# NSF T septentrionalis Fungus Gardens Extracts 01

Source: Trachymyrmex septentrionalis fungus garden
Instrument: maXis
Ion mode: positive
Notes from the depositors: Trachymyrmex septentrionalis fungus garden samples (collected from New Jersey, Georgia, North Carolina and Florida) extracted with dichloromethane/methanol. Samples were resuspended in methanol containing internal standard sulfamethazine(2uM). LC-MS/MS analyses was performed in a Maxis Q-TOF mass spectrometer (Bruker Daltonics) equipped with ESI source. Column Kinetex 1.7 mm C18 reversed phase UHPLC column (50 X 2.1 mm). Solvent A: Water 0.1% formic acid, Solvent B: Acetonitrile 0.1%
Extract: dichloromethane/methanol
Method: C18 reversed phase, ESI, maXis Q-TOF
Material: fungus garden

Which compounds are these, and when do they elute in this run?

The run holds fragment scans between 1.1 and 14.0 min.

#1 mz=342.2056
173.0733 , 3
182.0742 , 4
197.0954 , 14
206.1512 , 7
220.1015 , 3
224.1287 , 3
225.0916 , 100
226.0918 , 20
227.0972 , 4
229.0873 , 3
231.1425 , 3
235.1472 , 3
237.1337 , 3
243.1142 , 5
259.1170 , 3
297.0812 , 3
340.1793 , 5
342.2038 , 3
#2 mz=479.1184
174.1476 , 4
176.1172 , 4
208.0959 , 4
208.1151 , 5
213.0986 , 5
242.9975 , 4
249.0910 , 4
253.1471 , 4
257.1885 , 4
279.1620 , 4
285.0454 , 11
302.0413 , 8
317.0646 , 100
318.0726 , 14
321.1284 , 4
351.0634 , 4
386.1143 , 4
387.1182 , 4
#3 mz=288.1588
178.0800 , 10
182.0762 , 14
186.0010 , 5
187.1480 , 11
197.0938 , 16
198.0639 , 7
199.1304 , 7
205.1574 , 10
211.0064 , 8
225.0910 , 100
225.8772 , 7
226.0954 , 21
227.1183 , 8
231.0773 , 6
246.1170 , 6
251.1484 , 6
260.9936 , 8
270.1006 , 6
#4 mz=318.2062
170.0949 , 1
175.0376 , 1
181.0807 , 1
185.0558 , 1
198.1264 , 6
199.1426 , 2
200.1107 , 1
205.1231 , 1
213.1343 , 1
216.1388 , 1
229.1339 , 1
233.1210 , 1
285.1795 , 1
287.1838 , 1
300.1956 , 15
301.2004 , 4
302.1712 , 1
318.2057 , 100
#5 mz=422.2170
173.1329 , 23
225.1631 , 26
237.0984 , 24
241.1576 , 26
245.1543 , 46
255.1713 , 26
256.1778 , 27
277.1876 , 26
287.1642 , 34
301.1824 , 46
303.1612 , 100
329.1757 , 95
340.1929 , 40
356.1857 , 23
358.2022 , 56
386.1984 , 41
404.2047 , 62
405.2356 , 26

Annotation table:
1 (342.2056): Ion formula C21H28NO3+; adduct and structure open. (p = 0.91). Observed at 3.63 min.
Annotated peaks: m/z 342.2038 C21H28NO3+ (precursor) | m/z 225.0916 C15H13O2+ | m/z 197.0954 C14H13O+
2 (479.1184): Ion formula C22H23O12+; adduct and structure open. Likely class: Flavonoids. (p = 1.00). Observed at 3.50 min.
Annotated peaks: m/z 318.0726 C16H14O7+• | m/z 317.0646 C16H13O7+ | m/z 285.0454 C8H13O11+ | m/z 249.0910 C17H13O2+ | m/z 242.9975 C5H7O11+
3 (288.1588): Ion formula C17H22NO3+; adduct and structure open. (p = 0.95). Observed at 2.80 min.
Annotated peaks: m/z 225.0910 C15H13O2+ (C2H9NO lost) | m/z 187.1480 C14H19+
4 (318.2062): Ion formula C19H28NO3+; adduct and structure open. Observed at 3.36 min.
Annotated peaks: m/z 300.1956 C19H26NO2+ (H2O lost) | m/z 216.1388 C14H18NO+ | m/z 205.1231 C13H17O2+
5 (422.2170): Ion formula C22H32NO7+; adduct and structure open. Observed at 3.89 min.
Annotated peaks: m/z 404.2047 C22H30NO6+ (H2O lost) | m/z 358.2022 C21H28NO4+ (CH2O2 + H2O lost) | m/z 356.1857 C21H26NO4+ (CH6O3 lost) | m/z 329.1757 C20H25O4+ (C2H7NO3 lost) | m/z 303.1612 C21H21NO+• | m/z 287.1642 C18H23O3+ | m/z 245.1543 C16H21O2+ | m/z 241.1576 C17H21O+ | m/z 237.0984 C12H15NO4+• | m/z 225.1631 C17H21+ | m/z 173.1329 C13H17+
